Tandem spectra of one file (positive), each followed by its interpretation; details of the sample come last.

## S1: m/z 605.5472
	[95.0852,999] C7H11+
	[605.5466,902] C39H73O4+ (precursor)
	[109.1007,680] C8H13+
	[97.1008,570] C7H13+
	[123.1163,359] C9H15+
	[121.1006,345] C9H13+
	[135.1162,330] C10H15+
	[111.1163,255] C8H15+
	[265.2514,177] C18H33O+
	[149.1317,173] C11H17+
	[137.1317,152] C10H17+
	[93.0696,110] C7H9+
	[107.0851,105] C8H11+
	[247.2409,102] C18H31+
	[293.2821,86] C20H37O+
	[151.1474,82] C11H19+
	[163.1474,68] C12H19+
	[165.1631,57] C12H21+
	[267.2671,56] C18H35O+
	[125.1318,52] C9H17+
	[239.2364,41] C16H31O+
	[153.1261,37]
	[99.0800,34]
	[275.2722,32]
	[177.1632,29]
	[264.2681,27]
	[179.1787,23]
	[111.0803,23]
Result: C39H73O4+; most likely C39H74O5 as [M+H-H2O]+. No structure assigned. Class: Glycerolipids. Confidence 0.95. Elutes at 56.7 min.

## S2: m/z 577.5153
	[577.5157,999] C37H69O4+ (precursor)
	[95.0852,803] C7H11+
	[109.1007,536] C8H13+
	[97.1008,359] C7H13+
	[121.1006,298] C9H13+
	[123.1163,271] C9H15+
	[135.1162,269] C10H15+
	[265.2515,182] C18H33O+
	[111.1164,153] C8H15+
	[149.1319,129] C11H17+
	[137.1318,114] C10H17+
	[107.0850,113] C8H11+
	[151.1473,85] C11H19+
	[239.2360,83] C16H31O+
	[93.0695,71] C7H9+
	[247.2406,63] C18H31+
	[165.1630,60] C12H21+
	[163.1475,45] C12H19+
	[125.1320,35] C9H17+
	[111.0798,26]
	[99.0801,22]
	[139.1112,21]
	[125.0956,21]
	[221.2244,21]
	[177.1635,21]
	[219.2084,19]
	[113.0957,18]
	[237.2190,18]
Result: The ion is C37H69O4+. Confidence 1.00. Elutes at 56.9 min.

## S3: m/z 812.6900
	[264.2673,999] C18H34N+
	[265.2706,906]
	[184.0724,740]
	[266.2734,247]
	[252.2673,173] C17H34N+
	[253.2705,161]
	[632.6223,136] C46H80+•
	[282.2778,77] C18H36NO+
	[207.9968,68]
	[283.2806,66]
	[634.6370,43]
	[631.6182,40]
	[254.2746,32]
	[185.0760,27]
	[95.0850,26]
	[121.1008,24]
	[650.6317,23]
	[620.6225,22]
	[605.5462,21]
Result: Lipid: HexCer 18:1;O2/24:0 (C48H93NO8, [M+H]+). Elutes at 57.0 min.

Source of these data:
Organism or sample type: Homo sapiens
MS platform: LTQ Orbitrap Velos
Preparation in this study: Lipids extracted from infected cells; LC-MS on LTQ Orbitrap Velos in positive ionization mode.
Material: cells
Dose: MOI 5
Treatment: mock infection
Strain: 2B4
Time: 72 h post-infection
Method: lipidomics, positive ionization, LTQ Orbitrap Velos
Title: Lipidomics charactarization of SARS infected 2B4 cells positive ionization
Tags: proteomics
